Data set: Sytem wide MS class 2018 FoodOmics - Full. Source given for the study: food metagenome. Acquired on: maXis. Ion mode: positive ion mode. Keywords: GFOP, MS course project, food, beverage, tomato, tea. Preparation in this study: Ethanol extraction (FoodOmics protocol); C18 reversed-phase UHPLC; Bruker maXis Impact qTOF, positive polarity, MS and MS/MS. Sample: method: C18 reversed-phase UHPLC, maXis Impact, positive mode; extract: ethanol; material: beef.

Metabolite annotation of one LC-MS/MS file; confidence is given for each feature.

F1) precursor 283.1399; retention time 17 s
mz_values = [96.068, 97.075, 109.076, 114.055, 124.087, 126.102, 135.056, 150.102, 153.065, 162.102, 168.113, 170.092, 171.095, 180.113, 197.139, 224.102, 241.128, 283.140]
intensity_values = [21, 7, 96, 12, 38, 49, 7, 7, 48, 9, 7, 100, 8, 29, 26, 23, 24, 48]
assignment = ["", "C5H9N2+", "C6H9N2+", "C5H8NO2+", "C6H10N3+", "C6H12N3+", "C7H7N2O+", "C8H12N3+", "C7H9N2O2+", "", "C8H14N3O+", "C7H12N3O2+", "", "C9H14N3O+", "C9H17N4O+", "C10H14N3O3+", "C10H17N4O3+", "C12H19N4O4+ precursor"]
-> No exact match. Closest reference: Anserine, Cn1cncc1CC(N=C(O)CCN)C(=O)O ([M+H]+ 241.1295), shifted by +42.0106 (+C2H2O). That gives C12H18N4O4 ([M+H]+). The link is tentative.

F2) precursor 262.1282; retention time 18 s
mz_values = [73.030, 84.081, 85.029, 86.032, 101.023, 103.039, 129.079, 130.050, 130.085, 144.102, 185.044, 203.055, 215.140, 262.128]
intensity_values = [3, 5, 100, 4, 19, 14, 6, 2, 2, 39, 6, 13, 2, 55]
assignment = ["", "C5H10N+", "C4H5O2+", "", "C4H5O3+", "C4H7O3+", "", "", "", "C7H14NO2+", "C8H9O5+", "C8H11O6+", "", "C11H20NO6+ precursor"]
-> CAR 4:1;O2, C11H19NO6, [M+H]+; acylcarnitine by its class-specific fragments. Only the carbons, unsaturation and extra oxygens of the chain are known.

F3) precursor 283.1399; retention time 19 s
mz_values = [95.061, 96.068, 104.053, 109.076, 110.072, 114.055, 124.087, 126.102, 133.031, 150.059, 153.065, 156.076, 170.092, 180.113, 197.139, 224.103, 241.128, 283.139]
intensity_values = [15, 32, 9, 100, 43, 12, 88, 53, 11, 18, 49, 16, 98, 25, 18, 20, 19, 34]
assignment = ["C5H7N2+", "", "", "C6H9N2+", "C5H8N3+", "C5H8NO2+", "C6H10N3+", "C6H12N3+", "", "", "C7H9N2O2+", "C6H10N3O2+", "C7H12N3O2+", "C9H14N3O+", "C9H17N4O+", "C10H14N3O3+", "C10H17N4O3+", "C12H19N4O4+ precursor"]
-> Likely formula C12H18N4O4 ([M+H]+, ion C12H19N4O4+). Class: Peptidomimetics.
Ranked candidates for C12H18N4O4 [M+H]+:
- CC(=O)NCCC(=O)NC(Cc1cncn1C)C(=O)O (in silico) 23%
- not listed 77%

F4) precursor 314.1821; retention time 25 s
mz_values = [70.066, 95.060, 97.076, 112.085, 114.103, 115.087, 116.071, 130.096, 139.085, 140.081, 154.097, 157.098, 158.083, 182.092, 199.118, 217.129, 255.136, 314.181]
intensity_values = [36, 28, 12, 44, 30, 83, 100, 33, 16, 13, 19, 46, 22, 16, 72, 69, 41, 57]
assignment = ["C4H8N+", "C5H7N2+", "C5H9N2+", "", "C5H12N3+", "C5H11N2O+", "C5H10NO2+", "C5H12N3O+", "", "C6H10N3O+", "C7H12N3O+", "C7H13N2O2+", "", "C8H12N3O2+", "C8H15N4O2+", "C8H17N4O3+", "C12H19N2O4+", "C13H24N5O4+ precursor"]
-> Likely formula C13H23N5O4 ([M+H]+, ion C13H24N5O4+). Class: Polypeptides.
Ranked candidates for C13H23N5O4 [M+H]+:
- CC(=O)NC(CCCNC(=N)N)C(=O)N1CCCC1C(=O)O (in silico) 21%
- not listed 79%

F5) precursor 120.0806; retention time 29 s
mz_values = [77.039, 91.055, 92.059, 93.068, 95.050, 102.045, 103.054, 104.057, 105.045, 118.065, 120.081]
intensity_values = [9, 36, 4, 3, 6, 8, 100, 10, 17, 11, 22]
assignment = ["C6H5+", "C7H7+", "", "", "", "", "C8H7+", "", "", "", ""]
-> Composition C8H10N+; not identified further.

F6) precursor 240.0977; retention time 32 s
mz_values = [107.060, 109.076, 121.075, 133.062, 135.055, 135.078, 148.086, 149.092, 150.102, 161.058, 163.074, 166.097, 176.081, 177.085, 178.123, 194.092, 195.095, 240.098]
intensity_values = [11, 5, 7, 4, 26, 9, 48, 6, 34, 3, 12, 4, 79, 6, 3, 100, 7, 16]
assignment = ["C6H7N2+", "C6H9N2+", "C7H9N2+", "C4H9N2O3+", "C7H7N2O+", "", "C8H10N3+", "", "C8H12N3+", "", "", "", "C9H10N3O+", "", "", "C9H12N3O2+", "", "C10H14N3O4+ precursor"]
-> Likely formula C10H13N3O4 ([M+H]+, ion C10H14N3O4+). Class: Carboxylic acids and derivatives.

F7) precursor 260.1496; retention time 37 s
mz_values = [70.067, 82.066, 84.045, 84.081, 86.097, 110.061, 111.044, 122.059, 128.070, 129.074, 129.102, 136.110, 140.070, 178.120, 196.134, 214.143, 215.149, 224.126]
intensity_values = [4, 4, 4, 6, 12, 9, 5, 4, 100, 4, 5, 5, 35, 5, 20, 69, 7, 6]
assignment = ["", "", "", "C5H10N+", "C5H12N+", "C6H8NO+", "C6H7O2+", "", "C6H10NO2+", "", "", "", "C7H10NO2+", "", "C11H18NO2+", "C11H20NO3+", "", "C12H18NO3+"]
-> Likely formula C12H21NO5 ([M+H]+, ion C12H22NO5+). Class: Carboxylic acids and derivatives.
Ranked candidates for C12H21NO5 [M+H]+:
- CC(=O)C(CCC(=O)O)NC(CC(C)C)C(=O)O (in silico) 10%
- not listed 90%

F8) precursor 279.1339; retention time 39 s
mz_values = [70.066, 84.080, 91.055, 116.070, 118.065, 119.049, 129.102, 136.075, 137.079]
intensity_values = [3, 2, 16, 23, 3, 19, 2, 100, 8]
assignment = ["C4H8N+", "", "C7H7+", "C5H10NO2+", "C8H8N+", "C8H7O+", "", "C8H10NO+", ""]
-> [M+H]+ of C14H18N2O4. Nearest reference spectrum tyrosyl-proline, c1(O)ccc(CC(N)C(=O)N2CCCC2C(=O)O)cc1; the fit is partial, so an isomer is as likely. (Organic acids and derivatives > Carboxylic acids and derivatives)

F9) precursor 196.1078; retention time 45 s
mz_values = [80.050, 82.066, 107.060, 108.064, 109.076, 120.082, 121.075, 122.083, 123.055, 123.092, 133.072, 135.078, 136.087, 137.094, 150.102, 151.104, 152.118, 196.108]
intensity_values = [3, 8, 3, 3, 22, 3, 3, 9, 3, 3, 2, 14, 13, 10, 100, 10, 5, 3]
assignment = ["", "C5H8N+", "", "", "C6H9N2+", "", "", "", "", "", "", "", "C7H10N3+", "", "C8H12N3+", "", "C8H14N3+", "C9H14N3O2+ precursor"]
-> Likely formula C9H13N3O2 ([M+H]+, ion C9H14N3O2+). Class: Carboxylic acids and derivatives.

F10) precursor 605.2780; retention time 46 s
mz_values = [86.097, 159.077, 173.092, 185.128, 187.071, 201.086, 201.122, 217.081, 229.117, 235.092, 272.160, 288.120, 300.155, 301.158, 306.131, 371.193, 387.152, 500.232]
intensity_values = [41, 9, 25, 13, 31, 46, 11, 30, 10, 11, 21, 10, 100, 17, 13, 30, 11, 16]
assignment = ["C5H12N+", "C6H11N2O3+", "C7H13N2O3+", "C9H17N2O2+", "", "C8H13N2O4+", "C9H17N2O3+", "", "C10H17N2O4+", "", "C12H22N3O4+", "C11H18N3O6+", "C13H22N3O5+", "", "", "", "", ""]
-> Likely formula C24H40N6O12 ([M+H]+, ion C24H41N6O12+). Class: Polypeptides.

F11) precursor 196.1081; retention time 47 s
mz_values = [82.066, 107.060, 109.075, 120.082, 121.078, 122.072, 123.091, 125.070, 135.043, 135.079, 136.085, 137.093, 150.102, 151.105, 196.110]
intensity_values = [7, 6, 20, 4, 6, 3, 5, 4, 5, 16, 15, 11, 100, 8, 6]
assignment = ["C5H8N+", "C6H7N2+", "C6H9N2+", "", "", "", "C7H11N2+", "", "", "", "", "", "C8H12N3+", "", "C9H14N3O2+ precursor"]
-> Likely formula C9H13N3O2 ([M+H]+, ion C9H14N3O2+). Class: Carboxylic acids and derivatives.

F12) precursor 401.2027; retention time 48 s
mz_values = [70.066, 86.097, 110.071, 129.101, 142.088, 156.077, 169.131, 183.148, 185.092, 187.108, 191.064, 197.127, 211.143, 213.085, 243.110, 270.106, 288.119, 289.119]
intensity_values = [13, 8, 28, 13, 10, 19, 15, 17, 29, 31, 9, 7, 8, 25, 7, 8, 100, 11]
assignment = ["C4H8N+", "C5H12N+", "C5H8N3+", "", "C7H12NO2+", "C6H10N3O2+", "", "C10H19N2O+", "C8H13N2O3+", "C8H15N2O3+", "", "C10H17N2O2+", "C11H19N2O2+", "", "C9H15N4O4+", "", "C11H18N3O6+", "C15H17N2O4+"]
-> Likely formula C17H28N4O7 ([M+H]+, ion C17H29N4O7+).

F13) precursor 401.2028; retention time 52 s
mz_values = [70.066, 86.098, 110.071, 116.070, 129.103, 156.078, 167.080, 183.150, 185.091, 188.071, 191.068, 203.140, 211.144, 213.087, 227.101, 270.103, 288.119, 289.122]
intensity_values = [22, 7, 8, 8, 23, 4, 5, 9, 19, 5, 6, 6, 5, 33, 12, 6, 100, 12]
assignment = ["C4H8N+", "C5H12N+", "C5H8N3+", "C5H10NO2+", "", "", "", "C10H19N2O+", "C8H13N2O3+", "C11H10NO2+", "", "C9H19N2O3+", "C11H19N2O2+", "C9H13N2O4+", "", "", "C11H18N3O6+", ""]
-> Likely formula C17H28N4O7 ([M+H]+, ion C17H29N4O7+).

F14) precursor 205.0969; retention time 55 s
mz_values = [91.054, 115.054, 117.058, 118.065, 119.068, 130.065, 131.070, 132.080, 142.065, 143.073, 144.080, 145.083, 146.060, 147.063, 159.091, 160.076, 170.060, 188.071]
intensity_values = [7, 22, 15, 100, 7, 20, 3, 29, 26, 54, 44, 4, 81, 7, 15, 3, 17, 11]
assignment = ["C7H7+", "C9H7+", "", "C8H8N+ (*c1c[nH]c2ccccc12)", "", "C9H8N+ indolylmethyl (quinolinium)", "", "C9H10N+ (*Cc1c[nH]c2ccccc12)", "C10H8N+", "", "C10H10N+", "", "C9H8NO+", "", "C10H11N2+ tryptophan immonium", "", "C11H8NO+", "C11H10NO2+"]
-> Level 2: Tryptophan | C11H12N2O2 | [M+H]+ | NC(Cc1c[nH]c2ccccc12)C(=O)O. Class: Indoles and derivatives.

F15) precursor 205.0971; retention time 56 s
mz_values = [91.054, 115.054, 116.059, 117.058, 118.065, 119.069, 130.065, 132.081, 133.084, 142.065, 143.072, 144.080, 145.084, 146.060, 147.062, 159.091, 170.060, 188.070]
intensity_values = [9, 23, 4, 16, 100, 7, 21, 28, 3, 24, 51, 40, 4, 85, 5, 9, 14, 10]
assignment = ["C7H7+", "C9H7+", "", "", "C8H8N+ (*c1c[nH]c2ccccc12)", "", "C9H8N+ indolylmethyl (quinolinium)", "C9H10N+ (*Cc1c[nH]c2ccccc12)", "", "C10H8N+", "", "C10H10N+", "", "C9H8NO+", "", "C10H11N2+ tryptophan immonium", "C11H8NO+", "C11H10NO2+"]
-> [M+H]+ of Tryptophan (C11H12N2O2); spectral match. NC(Cc1c[nH]c2ccccc12)C(=O)O. (Organoheterocyclic compounds / Indoles and derivatives)

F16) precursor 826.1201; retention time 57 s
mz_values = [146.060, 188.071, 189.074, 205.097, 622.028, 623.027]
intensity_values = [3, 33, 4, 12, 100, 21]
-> No annotation.

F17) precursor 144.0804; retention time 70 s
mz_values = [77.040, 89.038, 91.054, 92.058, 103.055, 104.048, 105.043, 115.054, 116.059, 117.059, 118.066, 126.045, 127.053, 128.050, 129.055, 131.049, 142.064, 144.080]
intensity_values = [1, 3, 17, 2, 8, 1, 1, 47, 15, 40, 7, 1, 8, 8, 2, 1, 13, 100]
assignment = ["", "C7H5+", "C7H7+", "", "C8H7+", "", "", "C9H7+", "", "", "C8H8N+", "", "C10H7+", "C9H6N+", "", "", "", "C10H10N+ precursor"]
-> Composition C10H10N+; not identified further. Class: Indoles and derivatives.

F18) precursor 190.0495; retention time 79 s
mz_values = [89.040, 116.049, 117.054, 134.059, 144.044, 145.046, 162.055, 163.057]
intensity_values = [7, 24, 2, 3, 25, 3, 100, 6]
assignment = ["C7H5+", "C8H6N+", "", "C8H8NO+", "C9H6NO+", "", "C9H8NO2+", ""]
-> C10H7NO3, seen as [M+H]+. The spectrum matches Kynurenic acid, O=C(O)c1cc(=O)c2ccccc2[nH]1 (MSI level 2). Ambiguous: 1-oxo-1,2-dihydroisoquinoline-3-carboxylic acid (O=C(O)c1cc2ccccc2c(=O)[nH]1) fits too. Belongs to Organoheterocyclic compounds > Quinolines and derivatives.

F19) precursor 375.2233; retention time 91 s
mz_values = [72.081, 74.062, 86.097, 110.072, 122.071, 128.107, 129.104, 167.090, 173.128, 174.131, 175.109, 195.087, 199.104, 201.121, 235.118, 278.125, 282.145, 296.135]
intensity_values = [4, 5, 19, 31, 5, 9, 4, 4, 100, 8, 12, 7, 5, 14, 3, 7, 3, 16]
assignment = ["C4H10N+", "", "C5H12N+", "C5H8N3+", "C6H8N3+", "C7H14NO+", "", "", "C8H17N2O2+", "", "C7H15N2O3+", "", "C4H15N4O5+", "", "", "", "", ""]
-> Likely formula C16H30N4O6 ([M+H]+, ion C16H31N4O6+).

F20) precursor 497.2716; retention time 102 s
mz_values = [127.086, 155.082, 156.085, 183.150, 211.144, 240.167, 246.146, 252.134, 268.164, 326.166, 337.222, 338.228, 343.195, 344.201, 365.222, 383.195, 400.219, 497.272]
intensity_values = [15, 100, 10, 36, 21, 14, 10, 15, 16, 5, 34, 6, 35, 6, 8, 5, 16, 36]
assignment = ["C6H11N2O+", "C7H11N2O2+", "", "C10H19N2O+", "C11H19N2O2+", "C7H22N5O4+", "C10H20N3O4+", "C12H18N3O3+", "", "C10H24N5O7+", "", "C14H32N3O6+", "", "", "", "C17H27N4O6+", "C17H30N5O6+", "C22H37N6O7+ precursor"]
-> Likely formula C22H36N6O7 ([M+H]+, ion C22H37N6O7+). Class: Polypeptides.

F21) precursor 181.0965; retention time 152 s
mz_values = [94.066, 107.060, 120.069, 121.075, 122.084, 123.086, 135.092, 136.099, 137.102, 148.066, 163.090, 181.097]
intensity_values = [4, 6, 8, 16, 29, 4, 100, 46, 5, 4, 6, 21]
assignment = ["C6H8N+", "C6H7N2+", "", "C7H9N2+", "", "", "C8H11N2+", "", "", "", "", "C9H13N2O2+ precursor"]
-> Composition C9H13N2O2+; not identified further.

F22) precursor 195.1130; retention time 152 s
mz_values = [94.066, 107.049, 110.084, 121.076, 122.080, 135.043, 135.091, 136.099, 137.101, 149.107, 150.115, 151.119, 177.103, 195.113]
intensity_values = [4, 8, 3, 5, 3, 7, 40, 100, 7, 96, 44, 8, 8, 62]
assignment = ["", "C7H7O+", "", "C7H9N2+", "", "C8H7O2+", "C8H11N2+", "", "", "C9H13N2+", "", "", "C10H13N2O+", "C10H15N2O2+ precursor"]
-> Likely formula C10H14N2O2 ([M+H]+, ion C10H15N2O2+). Class: Diazines.

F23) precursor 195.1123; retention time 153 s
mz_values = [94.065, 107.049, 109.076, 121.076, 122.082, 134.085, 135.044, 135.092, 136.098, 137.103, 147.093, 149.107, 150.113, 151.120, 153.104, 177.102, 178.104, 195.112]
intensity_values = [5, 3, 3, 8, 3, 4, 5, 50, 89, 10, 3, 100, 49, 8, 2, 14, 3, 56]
assignment = ["C6H8N+", "", "", "C7H9N2+", "", "", "C8H7O2+", "C8H11N2+", "", "", "", "C9H13N2+", "", "", "", "C10H13N2O+", "", "C10H15N2O2+ precursor"]
-> Likely formula C10H14N2O2 ([M+H]+, ion C10H15N2O2+). Class: Diazines.

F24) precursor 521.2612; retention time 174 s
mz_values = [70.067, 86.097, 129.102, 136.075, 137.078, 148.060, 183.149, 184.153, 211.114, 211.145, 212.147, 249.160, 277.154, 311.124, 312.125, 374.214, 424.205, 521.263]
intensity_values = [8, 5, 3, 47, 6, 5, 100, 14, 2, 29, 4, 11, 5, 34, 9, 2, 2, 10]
assignment = ["", "C5H12N+", "", "C8H10NO+", "", "C5H10NO4+", "C10H19N2O+", "", "", "C11H19N2O2+", "", "C14H21N2O2+", "C15H21N2O3+", "C14H19N2O6+", "", "", "", "C25H37N4O8+ precursor"]
-> Likely formula C25H36N4O8 ([M+H]+, ion C25H37N4O8+). Class: Polypeptides.
Ranked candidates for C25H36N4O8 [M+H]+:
- CCC(C)C(NC(=O)C1CCCN1)C(=O)NC(Cc1ccc(O)cc1)C(=O)NC(CCC(=O)O)C(=O)O (in silico) 15%
- CC(C)CC(NC(=O)C1CCCN1)C(=O)NC(Cc1ccc(O)cc1)C(=O)NC(CCC(=O)O)C(=O)O (in silico) 9%
- not listed 76%

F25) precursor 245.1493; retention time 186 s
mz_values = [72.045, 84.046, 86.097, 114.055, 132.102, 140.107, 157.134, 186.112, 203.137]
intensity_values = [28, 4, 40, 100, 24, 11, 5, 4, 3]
assignment = ["C3H6NO+", "", "C5H12N+", "C5H8NO2+", "C6H14NO2+", "C8H14NO+", "C8H17N2O+", "C9H16NO3+", ""]
-> Likely formula C11H20N2O4 ([M+H]+, ion C11H21N2O4+). Class: Carboxylic acids and derivatives.
Ranked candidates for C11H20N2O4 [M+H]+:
- 2-(3-acetamidopropanoylamino)-4-methylpentanoic acid, CC(=O)NCCC(=O)NC(CC(C)C)C(=O)O 41%
- 2-(3-acetamidopropanoylamino)-3-methylpentanoic acid, CCC(C)C(NC(=O)CCNC(C)=O)C(=O)O (in silico) 3%
- not listed 56%

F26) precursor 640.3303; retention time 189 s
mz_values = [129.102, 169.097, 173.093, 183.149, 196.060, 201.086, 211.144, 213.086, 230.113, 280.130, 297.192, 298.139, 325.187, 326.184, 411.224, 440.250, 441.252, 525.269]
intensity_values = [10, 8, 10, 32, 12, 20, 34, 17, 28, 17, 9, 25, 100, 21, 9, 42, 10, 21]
assignment = ["", "C8H13N2O2+", "C7H13N2O3+", "C10H19N2O+", "", "", "C11H19N2O2+", "C9H13N2O4+", "", "", "", "", "", "", "", "", "", ""]
-> Likely formula C28H45N7O10 ([M+H]+, ion C28H46N7O10+). Class: Polypeptides.

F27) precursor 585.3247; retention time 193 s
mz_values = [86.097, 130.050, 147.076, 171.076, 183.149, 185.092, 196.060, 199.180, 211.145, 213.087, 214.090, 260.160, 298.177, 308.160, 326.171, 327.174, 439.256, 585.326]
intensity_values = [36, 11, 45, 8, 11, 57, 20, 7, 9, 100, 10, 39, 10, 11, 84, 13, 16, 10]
assignment = ["C5H12N+", "C5H8NO3+", "C5H11N2O3+", "C7H11N2O3+", "C10H19N2O+", "C8H13N2O3+", "", "C11H23N2O+", "C11H19N2O2+", "", "", "C11H22N3O4+", "C14H24N3O4+", "", "C15H24N3O5+", "", "C21H35N4O6+", "C26H45N6O9+ precursor"]
-> Likely formula C26H44N6O9 ([M+H]+, ion C26H45N6O9+). Class: Polypeptides.

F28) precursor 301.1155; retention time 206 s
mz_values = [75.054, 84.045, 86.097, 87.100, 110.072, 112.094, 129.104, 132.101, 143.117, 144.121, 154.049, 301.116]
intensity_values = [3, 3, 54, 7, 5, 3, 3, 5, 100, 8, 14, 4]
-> No confident match or formula.

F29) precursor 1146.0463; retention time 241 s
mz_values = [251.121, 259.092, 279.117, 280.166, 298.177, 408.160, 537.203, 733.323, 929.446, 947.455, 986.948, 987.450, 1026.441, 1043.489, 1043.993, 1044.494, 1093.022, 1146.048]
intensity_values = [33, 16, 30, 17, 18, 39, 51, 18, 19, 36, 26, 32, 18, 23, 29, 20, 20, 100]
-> No annotation.
